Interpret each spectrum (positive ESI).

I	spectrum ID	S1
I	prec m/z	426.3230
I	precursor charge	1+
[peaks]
• 81.0700/13 [C6H9+]
• 95.0865/14 [C7H11+]
• 105.0700/9 [C8H9+]
• 107.0856/13 [C8H11+]
• 109.1014/12 [C8H13+]
• 119.0857/10 [C9H11+]
• 121.1028/9
• 133.1016/12 [C10H13+]
• 135.1188/9
• 145.1013/12 [C11H13+]
• 147.1169/13 [C11H15+]
• 159.1169/15 [C12H15+]
• 161.1347/13
• 173.1351/8
• 213.1646/9 [C16H21+]
• 257.1645/31
• 301.1543/21
• 337.2515/14 [C24H33O+]
• 355.2631/100 [C24H35O2+]
• 356.2664/31
• 373.2740/63 [C24H37O3+]
• 374.2774/21
-> cholic acid, CC(CCC(=O)O)C1CCC2C3C(O)CC4CC(O)CCC4(C)C3CC(O)C12C or a close isomer (C24H40O5, [M+NH4]+). RT 266 s.
Candidates for C24H40O5 [M+NH4]+, with the chance of each: cholic acid, CC(CCC(=O)O)C1CCC2C3C(O)CC4CC(O)CCC4(C)C3CC(O)C12C 0.44; Muricholic acid, CC(CCC(=O)O)C1CCC2C3C(O)C(O)C4CC(O)CCC4(C)C3CCC12C 0.10; CC(CCC(=O)O)C1C(O)CC2C3C(O)CC4CCCCC4(C)C3CC(O)C21C 0.07; CC(CCC(=O)O)C1CC(O)C2C3CCC4CC(O)CCC4(C)C3C(O)CC12C 0.05; 1,3,12-Trihydroxycholan-24-oic acid, CC(CCC(=O)O)C1CCC2C3CCC4CC(O)CC(O)C4(C)C3CC(O)C12C 0.04; something else 0.30

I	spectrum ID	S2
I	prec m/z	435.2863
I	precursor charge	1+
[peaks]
• 55.0547/4
• 57.0704/5 [C4H9+]
• 67.0545/6 [C5H7+]
• 81.0700/9 [C6H9+]
• 83.0857/6 [C6H11+]
• 93.0698/6 [C7H9+]
• 95.0856/9 [C7H11+]
• 97.1012/13 [C7H13+]
• 107.0856/8 [C8H11+]
• 109.1012/9 [C8H13+]
• 121.0398/19 [C6H5N2O+]
• 121.1013/4 [C9H13+]
• 125.0963/14 [C8H13O+]
• 135.1170/7 [C10H15+]
• 137.0461/4
• 139.0505/100 [C6H7N2O2+]
• 140.0542/6
• 400.3221/6
• 416.3245/5
• 417.2756/13 [C24H37N2O4+]
• 418.2783/5
• 435.2857/68 [C24H39N2O5+ precursor]
-> Likely formula C24H38N2O5 ([M+H]+, ion C24H39N2O5+). RT 268 s.

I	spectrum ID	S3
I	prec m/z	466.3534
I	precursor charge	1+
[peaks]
• 59.0609/6
• 81.0700/9 [C6H9+]
• 95.0855/12 [C7H11+]
• 105.0702/7 [C8H9+]
• 107.0867/8 [C8H11+]
• 109.1014/9 [C8H13+]
• 121.1014/6 [C9H13+]
• 133.1016/7 [C10H13+]
• 145.1013/10 [C11H13+]
• 147.1189/6
• 159.1169/9 [C12H15+]
• 162.0938/8
• 206.0815/19 [C11H12NO3+]
• 269.1908/6
• 343.1287/10
• 377.2869/6 [C27H37O+]
• 395.2950/33 [C27H39O2+]
• 396.2973/10
• 413.3053/100 [C27H41O3+]
• 414.3087/38
• 447.3538/6
• 466.3542/7 [C27H48NO5+ precursor]
-> Likely formula C27H44O5 ([M+NH4]+, ion C27H48NO5+). Likely class: Steroids and steroid derivatives. RT 268 s.
Candidates for C27H44O5 [M+NH4]+, with the chance of each: 7beta,12alpha-Dihydroxy-3-oxo-5beta-cholestan-26-oic acid, CC(CCCC(C)C1CCC2C3C(O)CC4CC(=O)CCC4(C)C3CC(O)C12C)C(=O)O 0.09; C=CCC1C(O)C2C(CC(O)C3(C)C(C(C)CCC(=O)O)CCC23)C2(C)CCC(O)CC12 0.04; CC(CCC(O)C(C)C(=O)O)C1CCC2C3C(O)C=C4CC(O)CCC4(C)C3CCC12C 0.03; something else 0.84

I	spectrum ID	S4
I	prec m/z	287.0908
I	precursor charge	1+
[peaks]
• 81.0707/3
• 95.0855/4
• 107.0865/2
• 109.1024/2
• 119.0493/4 [C8H7O+]
• 121.1027/3
• 145.1031/2
• 147.0443/54 [C9H7O2+]
• 148.0476/5
• 167.0341/72 [C8H7O4+]
• 168.0377/8
• 185.0451/4
• 287.0909/100 [C16H15O5+ precursor]
-> Tentative: Sakuranetin (C16H14O5, [M+H]+), COc1cc(O)c2c(c1)OC(c1ccc(O)cc1)CC2=O, or a close isomer. RT 268 s.

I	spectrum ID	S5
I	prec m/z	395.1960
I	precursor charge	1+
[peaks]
• 81.0700/11 [C6H9+]
• 95.0855/5 [C7H11+]
• 107.0492/29 [C7H7O+]
• 107.0856/5 [C8H11+]
• 109.1012/5 [C8H13+]
• 119.0856/4
• 121.1012/4 [C9H13+]
• 133.1014/5 [C10H13+]
• 145.1013/5 [C11H13+]
• 152.0707/6 [C8H10NO2+]
• 157.1015/4
• 159.1168/7 [C12H15+]
• 161.1327/4 [C12H17+]
• 213.1640/5 [C16H21+]
• 229.1334/29 [C14H17N2O+]
• 230.1368/5
• 271.1436/8 [C16H19N2O2+]
• 272.1241/4
• 288.1463/9
• 289.1540/100 [C16H21N2O3+]
• 290.1574/19
• 395.1965/30 [C23H27N2O4+ precursor]
-> Likely formula C23H26N2O4 ([M+H]+, ion C23H27N2O4+). RT 270 s.

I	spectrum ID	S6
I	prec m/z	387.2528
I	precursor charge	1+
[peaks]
• 83.0492/6 [C5H7O+]
• 95.0854/6 [C7H11+]
• 97.0648/8 [C6H9O+]
• 145.1013/6 [C11H13+]
• 155.0855/23 [C12H11+]
• 157.1011/7 [C12H13+]
• 169.1011/8 [C13H13+]
• 171.1168/6 [C13H15+]
• 173.0962/21 [C12H13O+]
• 183.1170/17 [C14H15+]
• 197.1327/11 [C15H17+]
• 209.1327/8 [C16H17+]
• 210.1401/11
• 211.1473/7 [C16H19+]
• 293.1891/7 [C21H25O+]
• 311.1996/40 [C21H27O2+]
• 312.2029/11
• 333.2205/7 [C24H29O+]
• 351.2318/11 [C24H31O2+]
• 369.2423/100 [C24H33O3+]
• 370.2457/31
• 387.2527/27 [C24H35O4+ precursor]
-> Ion formula C24H35O4+; adduct and structure open. RT 272 s.
Candidates, with the chance of each: 12alpha-hydroxy-3-oxochola-4,6-dien-24-oate, CC(CCC(=O)O)C1CCC2C3C=CC4=CC(=O)CCC4(C)C3CC(O)C12C as [M+H]+ 0.30; 7alpha,12alpha-dihydroxy-3-oxochol-4-en-24-oate, CC(CCC(=O)O)C1CCC2C3C(O)CC4=CC(=O)CCC4(C)C3CC(O)C12C as [M+H-H2O]+ 0.05; something else 0.65

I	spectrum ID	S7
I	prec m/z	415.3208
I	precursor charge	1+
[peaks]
• 81.0700/14 [C6H9+]
• 95.0854/17 [C7H11+]
• 97.1011/12 [C7H13+]
• 105.0699/11 [C8H9+]
• 107.0855/15 [C8H11+]
• 109.1012/12 [C8H13+]
• 119.0856/13 [C9H11+]
• 121.1013/10 [C9H13+]
• 133.1013/12 [C10H13+]
• 135.1169/10 [C10H15+]
• 145.1013/18 [C11H13+]
• 147.1169/13 [C11H15+]
• 159.1167/17 [C12H15+]
• 161.1323/10 [C12H17+]
• 199.1483/11 [C15H19+]
• 213.1639/17 [C16H21+]
• 227.1792/12 [C17H23+]
• 241.1949/11 [C18H25+]
• 255.2102/12 [C19H27+]
• 397.3101/100 [C27H41O2+]
• 398.3134/35
• 415.3210/13 [C27H43O3+ precursor]
-> Ion formula C27H43O3+; adduct and structure open. Likely class: Steroids and steroid derivatives. RT 272 s.

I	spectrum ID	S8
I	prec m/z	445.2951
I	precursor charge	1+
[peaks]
• 81.0699/9 [C6H9+]
• 95.0855/16 [C7H11+]
• 97.0648/10 [C6H9O+]
• 131.0856/9 [C10H11+]
• 145.1013/13 [C11H13+]
• 155.0855/34 [C12H11+]
• 157.1012/12 [C12H13+]
• 169.1011/11 [C13H13+]
• 171.1167/9 [C13H15+]
• 173.0962/25 [C12H13O+]
• 183.1170/23 [C14H15+]
• 195.1171/9 [C15H15+]
• 197.1327/9 [C15H17+]
• 209.1325/15 [C16H17+]
• 210.1398/13
• 211.1478/12 [C16H19+]
• 369.2422/23 [C24H33O3+]
• 391.2626/8 [C27H35O2+]
• 409.2739/9 [C27H37O3+]
• 427.2844/100 [C27H39O4+]
• 428.2877/35
• 445.2958/14 [C27H41O5+ precursor]
-> Ion formula C27H41O5+; adduct and structure open. Likely class: Steroids and steroid derivatives. RT 273 s.

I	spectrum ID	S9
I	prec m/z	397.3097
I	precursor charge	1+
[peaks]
• 81.0700/26 [C6H9+]
• 93.0699/14 [C7H9+]
• 95.0855/23 [C7H11+]
• 105.0698/18 [C8H9+]
• 107.0855/19 [C8H11+]
• 109.1012/20 [C8H13+]
• 119.0856/16 [C9H11+]
• 121.1013/16 [C9H13+]
• 133.1015/16 [C10H13+]
• 135.1171/15 [C10H15+]
• 145.1013/21 [C11H13+]
• 147.1168/21 [C11H15+]
• 159.1168/26 [C12H15+]
• 161.1326/18 [C12H17+]
• 173.1329/13 [C13H17+]
• 201.1638/12 [C15H21+]
• 213.1640/23 [C16H21+]
• 227.1796/12 [C17H23+]
• 241.1950/13 [C18H25+]
• 255.2108/15 [C19H27+]
• 357.2783/26 [C24H37O2+]
• 397.3105/100 [C27H41O2+ precursor]
-> Ion formula C27H41O2+; adduct and structure open. Likely class: Steroids and steroid derivatives. RT 273 s.

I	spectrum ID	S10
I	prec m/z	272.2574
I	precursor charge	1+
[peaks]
• 55.0547/6 [C4H7+]
• 56.0500/10 [C3H6N+]
• 57.0704/7 [C4H9+]
• 67.0546/8 [C5H7+]
• 69.0702/9 [C5H9+]
• 79.0544/4 [C6H7+]
• 81.0700/10 [C6H9+]
• 83.0857/8 [C6H11+]
• 93.0698/5 [C7H9+]
• 95.0855/10 [C7H11+]
• 97.1012/4 [C7H13+]
• 107.0854/4 [C8H11+]
• 109.1012/6 [C8H13+]
• 121.1015/4 [C9H13+]
• 224.2373/17 [C15H30N+]
• 225.2411/3
• 236.2372/11 [C16H30N+]
• 254.2107/4
• 254.2223/5
• 254.2476/100 [C16H32NO+]
• 255.2122/3
• 255.2509/22
-> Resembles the [M+H]+ spectrum of SPB 17:1;O2 (m/z 286.2741); the precursor differs by -CH2. That gives C16H33NO2 ([M+H]+). Reads as one CH2 fewer (demethylated form or lower homolog). The link is tentative. RT 274 s.

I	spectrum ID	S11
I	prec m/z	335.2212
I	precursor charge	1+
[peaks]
• 81.0701/31
• 93.0699/23
• 95.0855/40
• 107.0856/24 [C8H11+]
• 109.1013/31 [C8H13+]
• 119.0857/25 [C9H11+]
• 121.1012/43 [C9H13+]
• 133.1014/26 [C10H13+]
• 145.1013/41 [C11H13+]
• 147.1170/55 [C11H15+]
• 159.1170/20 [C12H15+]
• 163.1115/41 [C11H15O+]
• 181.1251/21
• 243.2100/27 [C18H27+]
• 253.1951/47 [C19H25+]
• 271.2050/86 [C19H27O+]
• 272.2093/22
• 289.2157/100 [C19H29O2+]
• 290.2191/23
• 299.1996/34 [C20H27O2+]
• 317.2106/53 [C20H29O3+]
• 335.2188/52 [C20H31O4+ precursor]
-> C20H30O4, [M+H]+: C=CC1(C)CC(O)C2(CCC3C(C)(C(=O)O)CCCC3(C)C2=O)C1 or an isomer (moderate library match). Belongs to Organic oxygen compounds / Organooxygen compounds. RT 276 s.

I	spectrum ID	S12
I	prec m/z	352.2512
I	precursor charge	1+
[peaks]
• 81.0701/20 [C6H9+]
• 93.0707/16 [C7H9+]
• 95.0856/30 [C7H11+]
• 109.1012/18 [C8H13+]
• 121.1012/20 [C9H13+]
• 126.0221/21
• 133.1012/18 [C10H13+]
• 145.1030/15
• 147.1173/19 [C11H15+]
• 149.1345/13
• 157.1031/14
• 159.1186/15
• 193.1220/17 [C12H17O2+]
• 211.1515/14
• 230.1433/18
• 253.1952/30 [C19H25+]
• 271.2049/42 [C19H27O+]
• 289.2157/100 [C19H29O2+]
• 290.2200/30
• 299.1994/26 [C20H27O2+]
• 317.2173/17
• 335.2334/13
-> Likely formula C20H30O4 ([M+NH4]+, ion C20H34NO4+). RT 277 s.

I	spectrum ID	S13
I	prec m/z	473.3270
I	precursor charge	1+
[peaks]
• 81.0700/24 [C6H9+]
• 93.0699/16 [C7H9+]
• 95.0855/36 [C7H11+]
• 107.0856/23 [C8H11+]
• 109.1012/23 [C8H13+]
• 119.0856/28 [C9H11+]
• 121.1012/22 [C9H13+]
• 133.1013/21 [C10H13+]
• 135.1170/35 [C10H15+]
• 145.1013/23 [C11H13+]
• 147.1188/20
• 149.0961/100 [C10H13O+]
• 159.1169/21 [C12H15+]
• 161.1326/24 [C12H17+]
• 173.1327/22 [C13H17+]
• 175.1483/16 [C13H19+]
• 185.1330/35
• 187.1484/23 [C14H19+]
• 191.1460/18
• 199.1482/21 [C15H19+]
• 327.2678/17
• 427.3207/15 [C28H43O3+]
-> Level 3: related to the [M+H-H2O]+ ion of Asiatic Acid, CC1CCC2(C(=O)O)CCC3(C)C(=CCC4C5(C)CC(O)C(O)C(C)(CO)C5CCC43C)C2C1C, with +O -CH2 (+1.9793 Da). That gives C29H45O5+. The link is tentative. RT 277 s.

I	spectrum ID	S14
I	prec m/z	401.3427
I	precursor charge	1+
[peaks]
• 69.0702/18 [C5H9+]
• 81.0700/38 [C6H9+]
• 93.0698/15 [C7H9+]
• 95.0856/29 [C7H11+]
• 107.0854/17 [C8H11+]
• 109.1013/23 [C8H13+]
• 119.0857/15 [C9H11+]
• 121.1013/21 [C9H13+]
• 133.1014/15 [C10H13+]
• 135.1168/13 [C10H15+]
• 145.1013/20 [C11H13+]
• 147.1170/18 [C11H15+]
• 159.1169/25 [C12H15+]
• 161.1324/13 [C12H17+]
• 173.1350/12
• 199.1484/13 [C15H19+]
• 213.1638/19 [C16H21+]
• 227.1796/13 [C17H23+]
• 255.2104/33 [C19H27+]
• 383.3308/100 [C27H43O+]
• 384.3348/40
• 401.3419/29 [C27H45O2+ precursor]
-> Ion formula C27H45O2+; adduct and structure open. Likely class: Steroids and steroid derivatives. RT 278 s.
Candidates for C27H48O4 [M+H-2H2O]+, with the chance of each: 5beta-cholestane-3alpha,7alpha,12alpha,26-tetrol, CC(CO)CCCC(C)C1CCC2C3C(O)CC4CC(O)CCC4(C)C3CC(O)C12C 0.10; 5alpha-Cholestane-3alpha,7alpha,16alpha,26-tetrol, CC(CO)CCCC(C)C1C(O)CC2C3C(O)CC4CC(O)CCC4(C)C3CCC21C 0.03; something else 0.87

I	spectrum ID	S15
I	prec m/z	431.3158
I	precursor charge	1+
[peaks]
• 81.0699/21 [C6H9+]
• 95.0855/18 [C7H11+]
• 107.0854/13 [C8H11+]
• 109.1012/27 [C8H13+]
• 133.0649/79 [C9H9O+]
• 137.0459/28
• 145.1012/20 [C11H13+]
• 155.0855/31 [C12H11+]
• 157.1011/14 [C12H13+]
• 159.1168/13 [C12H15+]
• 171.1168/14 [C13H15+]
• 173.0961/34 [C12H13O+]
• 183.1169/24 [C14H15+]
• 209.1324/14 [C16H17+]
• 211.1480/17 [C16H19+]
• 337.2520/25 [C24H33O+]
• 355.2628/15 [C24H35O2+]
• 395.2945/60 [C27H39O2+]
• 396.2979/21
• 413.3049/100 [C27H41O3+]
• 414.3083/38
• 431.3167/21 [C27H43O4+ precursor]
-> Ion formula C27H43O4+; adduct and structure open. RT 279 s.

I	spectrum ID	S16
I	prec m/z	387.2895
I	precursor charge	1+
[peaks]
• 81.0699/32 [C6H9+]
• 95.0854/27 [C7H11+]
• 105.0698/21 [C8H9+]
• 107.0855/22 [C8H11+]
• 109.1012/26 [C8H13+]
• 115.0754/43 [C6H11O2+]
• 119.0856/23 [C9H11+]
• 121.1012/25 [C9H13+]
• 133.1013/31 [C10H13+]
• 135.1169/29 [C10H15+]
• 145.1013/24 [C11H13+]
• 147.1169/45 [C11H15+]
• 149.1325/22 [C11H17+]
• 159.1167/63 [C12H15+]
• 161.1324/56 [C12H17+]
• 173.1325/32 [C13H17+]
• 199.1483/23 [C15H19+]
• 213.1638/26 [C16H21+]
• 337.2519/35 [C24H33O+]
• 369.2788/100 [C25H37O2+]
• 370.2820/33
• 387.2897/20 [C25H39O3+ precursor]
-> Ion formula C25H39O3+; adduct and structure open. Likely class: Steroids and steroid derivatives. RT 279 s.

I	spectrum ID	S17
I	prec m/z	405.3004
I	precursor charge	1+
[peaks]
• 81.0700/24 [C6H9+]
• 95.0854/20 [C7H11+]
• 107.0855/16 [C8H11+]
• 109.1012/19 [C8H13+]
• 115.0754/27 [C6H11O2+]
• 119.0857/16 [C9H11+]
• 121.1012/16 [C9H13+]
• 133.1012/18 [C10H13+]
• 135.1169/19 [C10H15+]
• 145.1013/17 [C11H13+]
• 147.1169/30 [C11H15+]
• 159.1167/41 [C12H15+]
• 161.1323/36 [C12H17+]
• 173.1326/21 [C13H17+]
• 199.1482/19 [C15H19+]
• 213.1638/21 [C16H21+]
• 319.2411/15 [C24H31+]
• 337.2522/31 [C24H33O+]
• 353.2468/21 [C24H33O2+]
• 369.2789/100 [C25H37O2+]
• 370.2821/33
• 387.2897/27 [C25H39O3+]
-> Ion formula C25H41O4+; adduct and structure open. Likely class: Steroids and steroid derivatives. RT 279 s.

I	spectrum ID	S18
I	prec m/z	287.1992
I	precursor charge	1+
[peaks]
• 81.0699/56 [C6H9+]
• 93.0700/36 [C7H9+]
• 95.0856/53 [C7H11+]
• 105.0710/22 [C8H9+]
• 107.0856/50 [C8H11+]
• 109.1012/47 [C8H13+]
• 119.0871/22
• 121.1012/38 [C9H13+]
• 123.1185/27
• 133.1013/43 [C10H13+]
• 135.1170/39 [C10H15+]
• 145.1030/23
• 147.1175/34 [C11H15+]
• 149.1328/56 [C11H17+]
• 159.1168/34 [C12H15+]
• 185.1349/19
• 211.1482/40 [C16H19+]
• 241.1952/84 [C18H25+]
• 242.2024/21
• 243.2132/19
• 269.1897/45 [C19H25O+]
• 287.2000/100 [C19H27O2+ precursor]
-> Ion formula C19H27O2+; adduct and structure open. RT 282 s.

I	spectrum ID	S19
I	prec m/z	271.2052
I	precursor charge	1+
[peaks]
• 81.0700/15 [C6H9+]
• 95.0856/24 [C7H11+]
• 109.1012/40 [C8H13+]
• 129.0700/14 [C10H9+]
• 131.0857/15 [C10H11+]
• 143.0856/17 [C11H11+]
• 147.0825/16
• 149.0963/18 [C10H13O+]
• 157.1015/18 [C12H13+]
• 159.1168/14 [C12H15+]
• 171.1169/25 [C13H15+]
• 175.1120/19 [C12H15O+]
• 183.1173/15 [C14H15+]
• 189.1277/66 [C13H17O+]
• 190.1311/15
• 197.1328/15 [C15H17+]
• 201.1305/12
• 223.1485/23 [C17H19+]
• 238.1716/100
• 239.1755/25
• 253.1949/91 [C19H25+]
• 254.1981/28
-> Ion formula C19H27O+; adduct and structure open. Possibly formed in the source. RT 282 s.

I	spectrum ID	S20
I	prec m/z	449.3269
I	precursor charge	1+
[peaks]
• 60.0448/22
• 81.0700/35 [C6H9+]
• 95.0855/50 [C7H11+]
• 105.0699/21 [C8H9+]
• 107.0855/27 [C8H11+]
• 109.1012/32 [C8H13+]
• 119.0858/18 [C9H11+]
• 121.1015/29 [C9H13+]
• 131.0858/18 [C10H11+]
• 133.1030/18
• 135.1170/24 [C10H15+]
• 145.1031/30
• 147.1170/25 [C11H15+]
• 153.0407/95
• 159.1168/33 [C12H15+]
• 161.1325/23 [C12H17+]
• 241.1987/19
• 271.2056/28 [C19H27O+]
• 395.2943/46 [C27H39O2+]
• 396.2981/21
• 413.3040/100 [C27H41O3+]
• 414.3086/33
-> Ion formula C27H45O5+; adduct and structure open. Likely class: Steroids and steroid derivatives. RT 283 s.

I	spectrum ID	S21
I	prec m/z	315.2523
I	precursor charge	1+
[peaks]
• 67.0545/24 [C5H7+]
• 69.0701/24 [C5H9+]
• 81.0700/51 [C6H9+]
• 83.0856/16 [C6H11+]
• 93.0699/21 [C7H9+]
• 95.0855/58 [C7H11+]
• 97.1012/15 [C7H13+]
• 107.0855/20 [C8H11+]
• 109.1012/37 [C8H13+]
• 121.1012/29 [C9H13+]
• 123.1168/25 [C9H15+]
• 133.1013/18 [C10H13+]
• 135.1169/18 [C10H15+]
• 145.1012/18 [C11H13+]
• 147.1169/17 [C11H15+]
• 159.1167/27 [C12H15+]
• 211.1485/15
• 253.1948/45
• 261.2207/36 [C18H29O+]
• 269.1895/22
• 279.2313/100 [C18H31O2+]
• 280.2346/24
-> Likely formula C18H34O4 ([M+H]+, ion C18H35O4+). RT 284 s.
Candidates for C18H34O4 [M+H]+, with the chance of each: 18-hydroxy-(9,10)-epoxy-octadecanoate, O=C(O)CCCCCCCC1OC1CCCCCCCCO 0.10; something else 0.90

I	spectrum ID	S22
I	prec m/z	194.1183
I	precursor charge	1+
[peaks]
• 58.0655/16 [C3H8N+]
• 67.0551/4 [C5H7+]
• 79.0548/2
• 81.0700/9 [C6H9+]
• 93.0707/4 [C7H9+]
• 95.0855/7 [C7H11+]
• 107.0504/3 [C7H7O+]
• 107.0866/4 [C8H11+]
• 109.1023/3 [C8H13+]
• 113.9651/4
• 135.0443/55 [C8H7O2+]
• 135.1169/8 [C10H15+]
• 136.0495/5
• 149.1339/2
• 149.9629/3
• 172.9800/3
• 177.1298/3
• 194.1179/100 [C11H16NO2+ precursor]
-> Ion formula C11H16NO2+; adduct and structure open. RT 286 s.
Candidates for C11H16NO2 [M]+, with the chance of each: (4-carboxyphenyl)methyl-trimethylazanium, C[N+](C)(C)Cc1ccc(C(=O)O)cc1 0.30; something else 0.70

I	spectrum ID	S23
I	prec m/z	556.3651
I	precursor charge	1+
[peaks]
• 81.0700/12 [C6H9+]
• 93.0706/7
• 95.0854/11 [C7H11+]
• 107.0855/12 [C8H11+]
• 121.1014/11 [C9H13+]
• 135.1169/14 [C10H15+]
• 136.0760/51 [C8H10NO+]
• 147.1169/8 [C11H15+]
• 159.1166/9 [C12H15+]
• 161.1348/8
• 165.0547/44 [C9H9O3+]
• 182.0814/100 [C9H12NO3+]
• 183.0846/11
• 201.1646/9 [C15H21+]
• 211.1484/8 [C16H19+]
• 215.1793/10 [C16H23+]
• 229.1593/8 [C16H21O+]
• 321.2573/23 [C24H33+]
• 339.2686/29 [C24H35O+]
• 340.2709/8
• 520.3431/33 [C33H46NO4+]
• 521.3459/17
-> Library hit: Tyr-DCA; C33H49NO6; [M+H]+; CC(CCC(=O)NC(Cc1ccc(O)cc1)C(=O)O)C1CCC2C3CCC4CC(O)CCC4(C)C3CC(O)C12C. Could also be Tyr-CDCA (CC(CCC(=O)NC(Cc1ccc(O)cc1)C(=O)O)C1CCC2C3C(O)CC4CC(O)CCC4(C)C3CCC12C). RT 286 s.

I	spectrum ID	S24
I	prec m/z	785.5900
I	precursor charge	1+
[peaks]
• 81.0700/8 [C6H9+]
• 95.0855/8 [C7H11+]
• 109.1012/8 [C8H13+]
• 121.1013/7 [C9H13+]
• 135.1169/14 [C10H15+]
• 145.1013/10 [C11H13+]
• 147.1170/10 [C11H15+]
• 149.1324/10 [C11H17+]
• 161.1324/10 [C12H17+]
• 175.1483/7 [C13H19+]
• 215.1793/7 [C16H23+]
• 309.2567/18 [C23H33+]
• 310.2600/16
• 321.2570/6 [C24H33+]
• 339.2680/19 [C24H35O+]
• 355.2634/14 [C24H35O2+]
• 356.2664/19
• 357.2784/100 [C24H37O2+]
• 358.2816/29
• 373.2739/17 [C24H37O3+]
• 374.2771/20
• 375.2869/13 [C24H39O3+]
-> Ion formula C48H81O8+; adduct and structure open. Likely class: Steroids and steroid derivatives. RT 286 s.
Candidates for C24H40O4 [2M+H]+, with the chance of each: Deoxycholic acid, CC(CCC(=O)O)C1CCC2C3CCC4CC(O)CCC4(C)C3CC(O)C12C 0.30; ChenoDeoxyCholic acid, CC(CCC(=O)O)C1CCC2C3C(O)CC4CC(O)CCC4(C)C3CCC12C 0.13; Hyodeoxycholic acid, CC(CCC(=O)O)C1CCC2C3CC(O)C4CC(O)CCC4(C)C3CCC12C 0.05; CC(CCC(=O)O)C1CCC2C3CCC4CC(O)CCC4(C)C3C(O)CC12C 0.04; 1beta,3alpha-Dihydroxy-5beta-cholan-24-oic Acid, CC(CCC(=O)O)C1CCC2C3CCC4CC(O)CC(O)C4(C)C3CCC12C 0.03; something else 0.45

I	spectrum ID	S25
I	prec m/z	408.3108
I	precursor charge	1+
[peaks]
• 107.0855/6 [C8H11+]
• 109.1012/6 [C8H13+]
• 145.1013/39 [C11H13+]
• 147.1169/7 [C11H15+]
• 149.1325/15 [C11H17+]
• 161.1324/6 [C12H17+]
• 199.1482/8 [C15H19+]
• 201.1639/9 [C15H21+]
• 213.1637/8 [C16H21+]
• 215.1793/11 [C16H23+]
• 245.1533/6
• 309.2567/100 [C23H33+]
• 310.2600/29
• 319.2415/8
• 337.2519/24 [C24H33O+]
• 338.2553/8
• 355.2629/80 [C24H35O2+]
• 356.2662/27
• 373.2735/78 [C24H37O3+]
• 374.2769/25
• 391.2841/22 [C24H39O4+]
• 392.2883/6
-> Level 3: C24H38O4 | [M+NH4]+ | 12-Ketolithocholic acid or isomer | CC(CCC(=O)O)C1CCC2C3CCC4CC(O)CCC4(C)C3CC(=O)C12C. (Lipids and lipid-like molecules / Steroids and steroid derivatives). RT 287 s.

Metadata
Species: Mus musculus
Mass spectrometer: Q Exactive
Study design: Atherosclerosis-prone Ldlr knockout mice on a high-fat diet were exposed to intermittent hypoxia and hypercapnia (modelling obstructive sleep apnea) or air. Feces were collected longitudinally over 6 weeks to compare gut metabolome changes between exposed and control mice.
Treatment: air (control)
Genotype: Ldlr knockout
Material: feces
Health: healthy
Medium: high-fat diet
Method: RPLC positive mode Q Exactive
Time: age 14.5 weeks
Title: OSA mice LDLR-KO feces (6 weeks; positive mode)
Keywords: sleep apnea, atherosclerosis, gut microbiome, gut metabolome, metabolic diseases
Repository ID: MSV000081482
